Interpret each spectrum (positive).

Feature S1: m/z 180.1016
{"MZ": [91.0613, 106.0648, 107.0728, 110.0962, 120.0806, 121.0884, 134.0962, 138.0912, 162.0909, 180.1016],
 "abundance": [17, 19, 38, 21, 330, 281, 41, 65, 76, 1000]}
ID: Composition C10H14NO2+; not identified further. Possibly formed in the source. (p = 1.00). Eluted at 313 s.
Fragment ions: 180.1016 C10H14NO2+ precursor; 162.0909 C10H12NO+ loss of H2O; 138.0912 C8H12NO+ loss of C2H2O; 134.0962 C9H12N+ loss of CH2O2; 121.0884 C8H11N+•; 120.0806 C8H10N+ loss of C2H4O2; 110.0962 C7H12N+ loss of C3H2O2; 107.0728 C7H9N+•; 106.0648 C7H8N+ loss of C3H6O2

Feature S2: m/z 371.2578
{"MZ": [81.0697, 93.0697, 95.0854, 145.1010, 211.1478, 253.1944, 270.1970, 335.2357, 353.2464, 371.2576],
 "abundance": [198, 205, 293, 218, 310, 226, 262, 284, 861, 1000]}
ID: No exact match. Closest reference: Gitoxigenin, CC12CCC(O)CC1CCC1C2CCC2(C)C(C3=CC(=O)OC3)C(O)CC12O ([M+H-H2O]+ 373.2373), shifted by -1.9793 (+CH2 -O). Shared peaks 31, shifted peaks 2. That gives C24H35O3+. The formula is firmer than the structure. Eluted at 313 s.
Fragment ions: 371.2576 C24H35O3+ precursor; 353.2464 C24H33O2+ loss of H2O; 335.2357 C24H31O+ loss of 2 H2O; 211.1478 C16H19+; 145.1010 C11H13+; 95.0854 C7H11+; 93.0697 C7H9+; 81.0697 C6H9+

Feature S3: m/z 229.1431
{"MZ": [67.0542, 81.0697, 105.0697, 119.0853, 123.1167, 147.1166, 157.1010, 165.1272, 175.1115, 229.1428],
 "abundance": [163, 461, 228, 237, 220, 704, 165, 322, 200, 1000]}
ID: [M+H]+ of FA 12:2;O2, C12H20O4; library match, given at the level the spectrum supports. Eluted at 314 s.
Fragment ions: 229.1428 C12H21O4+ precursor; 175.1115 C12H15O+ loss of 3 H2O; 165.1272 C11H17O+ loss of CH2O2 + H2O; 157.1010 C12H13+ loss of H8O4; 147.1166 C11H15+ loss of CH6O4; 123.1167 C9H15+; 119.0853 C9H11+; 105.0697 C8H9+; 81.0697 C6H9+; 67.0542 C5H7+

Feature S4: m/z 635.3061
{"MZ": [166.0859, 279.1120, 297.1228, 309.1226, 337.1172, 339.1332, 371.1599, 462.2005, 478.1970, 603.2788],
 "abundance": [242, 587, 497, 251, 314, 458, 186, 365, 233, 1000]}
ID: Ion C34H43N4O8+, likely [M+H]+ of C34H42N4O8; structure open. (p = 0.95). Eluted at 314 s.
Ranked candidates for C34H42N4O8 [M+H]+: CCC1=C(C)C(=O)NC1Cc1[nH]c2c(c1C)C(=O)C(C(=O)OC)C2c1[nH]c(CC2NC(=O)C(CCO)=C2C)c(C)c1CCC(=O)O (in silico): 0.07; C=CC1=C(C)C(Cc2[nH]c(C3c4[nH]c(CC5NC(=O)C(C)C5CCO)c(C)c4C(=O)C3C(=O)OC)c(CCC(=O)O)c2C)NC1=O (in silico): 0.03; other: 0.90
Fragment ions: 603.2788 C33H39N4O7+ loss of CH4O; 478.1970 C26H28N3O6+; 462.2005 C26H28N3O5+; 371.1599 C20H23N2O5+; 339.1332 C19H19N2O4+; 337.1172 C19H17N2O4+; 309.1226 C18H17N2O3+; 297.1228 C17H17N2O3+; 279.1120 C17H15N2O2+; 166.0859 C9H12NO2+

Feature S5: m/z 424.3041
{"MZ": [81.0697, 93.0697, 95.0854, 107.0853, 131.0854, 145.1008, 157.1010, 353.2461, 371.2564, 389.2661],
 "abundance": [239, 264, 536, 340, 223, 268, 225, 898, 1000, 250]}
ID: Formula C24H38O5, ion [M+NH4]+. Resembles 3-Dehydrocholic acid (CC(CCC(=O)O)C1CCC2C3C(O)CC4CC(=O)CCC4(C)C3CC(O)C12C) but not peak for peak; possibly an isomer. Eluted at 314 s.
Fragment ions: 371.2564 C24H35O3+ loss of 2 H2O + NH3; 353.2461 C24H33O2+ loss of H9NO3; 157.1010 C12H13+; 145.1008 C11H13+; 131.0854 C10H11+; 107.0853 C8H11+; 95.0854 C7H11+; 93.0697 C7H9+; 81.0697 C6H9+

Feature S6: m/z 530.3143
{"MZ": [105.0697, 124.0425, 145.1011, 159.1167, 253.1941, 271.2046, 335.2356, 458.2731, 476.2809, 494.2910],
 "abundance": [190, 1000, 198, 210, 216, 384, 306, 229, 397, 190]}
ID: Ion C27H48NO7S+, likely [M+H]+ of C27H47NO7S; structure open. Likely class: Steroids and steroid derivatives. (p = 0.96). Eluted at 316 s.
Fragment ions: 494.2910 C27H44NO5S+ loss of 2 H2O; 476.2809 C27H42NO4S+ loss of 3 H2O; 458.2731 C27H40NO3S+ loss of H8O4; 335.2356 C24H31O+; 271.2046 C19H27O+; 253.1941 C19H25+; 159.1167 C12H15+; 145.1011 C11H13+; 124.0425 C3H10NO2S+; 105.0697 C8H9+

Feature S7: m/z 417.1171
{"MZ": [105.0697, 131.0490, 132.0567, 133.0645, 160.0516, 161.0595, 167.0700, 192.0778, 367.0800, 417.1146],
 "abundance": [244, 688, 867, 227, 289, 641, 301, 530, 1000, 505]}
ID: Level 3: related to the [M+H]+ ion of Cleomiscosin A, COc1cc(C2Oc3c(OC)cc4ccc(=O)oc4c3OC2CO)ccc1O, with +CH2O (+30.0106 Da). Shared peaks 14, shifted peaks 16. Likely C21H20O9, observed as [M+H]+. Treat the relationship as a lead only. Eluted at 316 s.
Fragment ions: 417.1146 C21H21O9+ precursor; 367.0800 C20H15O7+ loss of CH6O2; 192.0778 C11H12O3+•; 167.0700 C9H11O3+; 161.0595 C10H9O2+; 160.0516 C10H8O2+•; 133.0645 C9H9O+; 132.0567 C9H8O+•; 131.0490 C9H7O+; 105.0697 C8H9+

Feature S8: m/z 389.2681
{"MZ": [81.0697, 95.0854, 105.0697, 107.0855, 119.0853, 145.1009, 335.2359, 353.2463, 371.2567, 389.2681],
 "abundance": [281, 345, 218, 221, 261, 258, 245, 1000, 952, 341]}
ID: Composition C24H37O4+; not identified further. Likely class: Steroids and steroid derivatives. Possibly formed in the source. (p = 1.00). Eluted at 316 s.
Fragment ions: 389.2681 C24H37O4+ precursor; 371.2567 C24H35O3+ loss of H2O; 353.2463 C24H33O2+ loss of 2 H2O; 335.2359 C24H31O+ loss of 3 H2O; 145.1009 C11H13+; 119.0853 C9H11+; 107.0855 C8H11+; 105.0697 C8H9+; 95.0854 C7H11+; 81.0697 C6H9+

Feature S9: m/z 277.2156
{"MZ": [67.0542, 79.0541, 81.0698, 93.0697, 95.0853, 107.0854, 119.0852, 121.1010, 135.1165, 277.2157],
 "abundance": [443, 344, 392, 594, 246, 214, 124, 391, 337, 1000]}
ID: Composition C18H29O2+; not identified further. Likely class: Fatty Acyls. (p = 1.00). Eluted at 316 s.
Fragment ions: 277.2157 C18H29O2+ precursor; 135.1165 C10H15+; 121.1010 C9H13+; 119.0852 C9H11+; 107.0854 C8H11+; 95.0853 C7H11+; 93.0697 C7H9+; 81.0698 C6H9+; 79.0541 C6H7+; 67.0542 C5H7+

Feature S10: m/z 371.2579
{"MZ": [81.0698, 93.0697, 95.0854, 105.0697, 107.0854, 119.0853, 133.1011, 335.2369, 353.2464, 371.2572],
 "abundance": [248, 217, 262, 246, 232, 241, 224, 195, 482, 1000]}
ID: Composition C24H35O3+; not identified further. Possibly formed in the source. (p = 1.00). Eluted at 317 s.
Fragment ions: 371.2572 C24H35O3+ precursor; 353.2464 C24H33O2+ loss of H2O; 335.2369 C24H31O+ loss of 2 H2O; 133.1011 C10H13+; 119.0853 C9H11+; 107.0854 C8H11+; 105.0697 C8H9+; 95.0854 C7H11+; 93.0697 C7H9+; 81.0698 C6H9+

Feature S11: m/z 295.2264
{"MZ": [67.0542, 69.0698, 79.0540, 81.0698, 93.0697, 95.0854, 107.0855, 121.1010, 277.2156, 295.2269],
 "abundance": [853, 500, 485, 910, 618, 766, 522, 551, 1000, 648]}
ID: Composition C18H31O3+; not identified further. (p = 1.00). Eluted at 317 s.
Fragment ions: 295.2269 C18H31O3+ precursor; 277.2156 C18H29O2+ loss of H2O; 121.1010 C9H13+; 107.0855 C8H11+; 95.0854 C7H11+; 93.0697 C7H9+; 81.0698 C6H9+; 79.0540 C6H7+; 69.0698 C5H9+; 67.0542 C5H7+

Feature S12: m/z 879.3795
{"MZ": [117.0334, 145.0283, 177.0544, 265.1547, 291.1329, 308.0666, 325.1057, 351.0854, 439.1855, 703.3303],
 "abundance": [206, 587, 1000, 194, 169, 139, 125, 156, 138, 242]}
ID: Ion C48H55N4O12+, likely [M+H]+ of C48H54N4O12; structure open. (p = 0.96). Eluted at 317 s.
Ranked candidates for C48H54N4O12 [M+H]+: COc1cc(C=CC(=O)NCCCCNC(=O)C=Cc2cc(OC)c3c(c2)C(C(=O)NCCCCNC(=O)C=Cc2ccc(O)c(OC)c2)C(c2ccc(O)c(OC)c2)O3)ccc1O (in silico): 0.14; other: 0.86
Fragment ions: 439.1855 C24H27N2O6+; 351.0854 C20H15O6+; 325.1057 C19H17O5+; 308.0666 C16H10N3O4+; 291.1329 C15H19N2O4+; 265.1547 C14H21N2O3+; 177.0544 C10H9O3+; 145.0283 C9H5O2+; 117.0334 C8H5O+

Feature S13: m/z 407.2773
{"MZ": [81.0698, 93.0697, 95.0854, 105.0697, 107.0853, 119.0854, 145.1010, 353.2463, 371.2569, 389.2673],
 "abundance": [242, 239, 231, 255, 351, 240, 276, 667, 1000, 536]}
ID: Ion C24H39O5+, likely [M+H]+ of C24H38O5; structure open. (p = 0.71). Eluted at 317 s.
Ranked candidates for C24H38O5 [M+H]+: 3alpha,12beta-Dihydroxy-11-oxo-5beta-cholan-24-oic Acid, CC(CCC(=O)O)C1CCC2C3CCC4CC(O)CCC4(C)C3C(=O)C(O)C12C: 0.10; CC1CC(=O)C(C)(CCC(=O)O)C2CCC3(C)C(C(C)CCC(=O)O)CCC3C12: 0.04; CC(CCC(=O)O)C1CCC2C3CCC4CC(=O)C(O)(O)CC4(C)C3CCC12C: 0.03; other: 0.83
Fragment ions: 389.2673 C24H37O4+ loss of H2O; 371.2569 C24H35O3+ loss of 2 H2O; 353.2463 C24H33O2+ loss of 3 H2O; 145.1010 C11H13+; 119.0854 C9H11+; 107.0853 C8H11+; 105.0697 C8H9+; 95.0854 C7H11+; 93.0697 C7H9+; 81.0698 C6H9+

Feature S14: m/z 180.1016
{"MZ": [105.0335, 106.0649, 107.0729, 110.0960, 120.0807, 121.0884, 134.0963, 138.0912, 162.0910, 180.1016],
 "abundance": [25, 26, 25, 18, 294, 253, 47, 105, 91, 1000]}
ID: Composition C10H14NO2+; not identified further. Likely class: Pyridines and derivatives. Possibly formed in the source. (p = 1.00). Eluted at 317 s.
Fragment ions: 180.1016 C10H14NO2+ precursor; 162.0910 C10H12NO+ loss of H2O; 138.0912 C8H12NO+ loss of C2H2O; 134.0963 C9H12N+ loss of CH2O2; 121.0884 C8H11N+•; 120.0807 C8H10N+ loss of C2H4O2; 110.0960 C7H12N+ loss of C3H2O2; 106.0649 C7H8N+ loss of C3H6O2; 105.0335 C7H5O+ loss of C3H9NO

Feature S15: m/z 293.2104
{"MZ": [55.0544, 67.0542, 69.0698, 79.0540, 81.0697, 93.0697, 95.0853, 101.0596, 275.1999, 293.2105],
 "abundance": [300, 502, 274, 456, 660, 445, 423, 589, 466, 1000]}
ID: Composition C18H29O3+; not identified further. (p = 1.00). Eluted at 318 s.
Fragment ions: 293.2105 C18H29O3+ precursor; 275.1999 C18H27O2+ loss of H2O; 101.0596 C5H9O2+; 95.0853 C7H11+; 93.0697 C7H9+; 81.0697 C6H9+; 79.0540 C6H7+; 69.0698 C5H9+; 67.0542 C5H7+; 55.0544 C4H7+

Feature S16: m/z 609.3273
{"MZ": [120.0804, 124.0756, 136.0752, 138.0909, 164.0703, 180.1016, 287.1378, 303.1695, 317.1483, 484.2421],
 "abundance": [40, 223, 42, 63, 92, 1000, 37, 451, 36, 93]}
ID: Ion C33H45N4O7+, likely [M+H]+ of C33H44N4O7; structure open. (p = 0.95). Eluted at 318 s.
Ranked candidates for C33H44N4O7 [M+H]+: CCC1=C(C)C(Cc2[nH]c(Cc3[nH]c(CC4NC(=O)C(C)=C4CCO)c(C)c3CCC(=O)O)c(CCC(=O)O)c2C)NC1=O: 0.30; CC=C1C(=O)NC(Cc2[nH]c(Cc3[nH]c(=CC4NC(=O)C(C)C4CC)c(=CO)c3CCC(=O)O)c(CCC(=O)O)c2C)C1C: 0.05; other: 0.65
Fragment ions: 484.2421 C26H34N3O6+; 303.1695 C17H23N2O3+; 180.1016 C10H14NO2+; 164.0703 C9H10NO2+; 138.0909 C8H12NO+; 136.0752 C8H10NO+; 124.0756 C7H10NO+

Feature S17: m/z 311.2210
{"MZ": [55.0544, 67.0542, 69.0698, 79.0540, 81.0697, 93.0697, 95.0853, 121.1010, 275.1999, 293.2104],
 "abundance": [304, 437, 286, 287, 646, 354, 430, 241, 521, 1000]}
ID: Composition C18H31O4+; not identified further. (p = 1.00). Eluted at 319 s.
Fragment ions: 293.2104 C18H29O3+ loss of H2O; 275.1999 C18H27O2+ loss of 2 H2O; 121.1010 C9H13+; 95.0853 C7H11+; 93.0697 C7H9+; 81.0697 C6H9+; 79.0540 C6H7+; 69.0698 C5H9+; 67.0542 C5H7+; 55.0544 C4H7+

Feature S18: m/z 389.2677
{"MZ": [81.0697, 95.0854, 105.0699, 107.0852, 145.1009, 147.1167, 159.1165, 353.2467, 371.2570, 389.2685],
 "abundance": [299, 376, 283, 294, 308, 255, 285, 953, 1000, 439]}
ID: Composition C24H37O4+; not identified further. Likely class: Steroids and steroid derivatives. Possibly formed in the source. (p = 0.99). Eluted at 319 s.
Fragment ions: 389.2685 C24H37O4+ precursor; 371.2570 C24H35O3+ loss of H2O; 353.2467 C24H33O2+ loss of 2 H2O; 159.1165 C12H15+; 147.1167 C11H15+; 145.1009 C11H13+; 107.0852 C8H11+; 105.0699 C8H9+; 95.0854 C7H11+; 81.0697 C6H9+

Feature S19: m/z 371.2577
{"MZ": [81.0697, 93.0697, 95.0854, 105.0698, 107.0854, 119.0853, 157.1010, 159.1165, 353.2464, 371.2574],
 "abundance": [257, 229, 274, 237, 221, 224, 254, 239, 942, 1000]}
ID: Level 3: related to the [M+H-H2O]+ ion of Gitoxigenin, CC12CCC(O)CC1CCC1C2CCC2(C)C(C3=CC(=O)OC3)C(O)CC12O, with +CH2 -O (-1.9793 Da). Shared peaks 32, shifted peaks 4. That gives C24H35O3+. The link is tentative. May be an in-source fragment of S13. Eluted at 321 s.
Fragment ions: 371.2574 C24H35O3+ precursor; 353.2464 C24H33O2+ loss of H2O; 159.1165 C12H15+; 157.1010 C12H13+; 119.0853 C9H11+; 107.0854 C8H11+; 105.0698 C8H9+; 95.0854 C7H11+; 93.0697 C7H9+; 81.0697 C6H9+

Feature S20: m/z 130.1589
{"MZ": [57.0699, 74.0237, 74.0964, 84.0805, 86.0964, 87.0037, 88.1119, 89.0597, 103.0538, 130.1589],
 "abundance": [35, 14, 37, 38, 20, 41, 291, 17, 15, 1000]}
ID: Composition C8H20N+; not identified further. (p = 1.00). Eluted at 321 s.
Fragment ions: 130.1589 C8H20N+ precursor; 88.1119 C5H14N+ loss of C3H6; 86.0964 C5H12N+ loss of C3H8; 74.0964 C4H12N+ loss of C4H8; 57.0699 C4H9+ loss of C4H11N

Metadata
Source: Mus musculus
MS platform: Q Exactive
Study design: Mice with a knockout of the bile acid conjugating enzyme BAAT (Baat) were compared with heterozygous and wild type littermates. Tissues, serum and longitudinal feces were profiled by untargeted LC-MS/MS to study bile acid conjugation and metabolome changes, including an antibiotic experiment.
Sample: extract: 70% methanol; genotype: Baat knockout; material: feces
Title: BAAT knockout mouse metabolome
Keywords: Mouse, bile acid, BAAT
MassIVE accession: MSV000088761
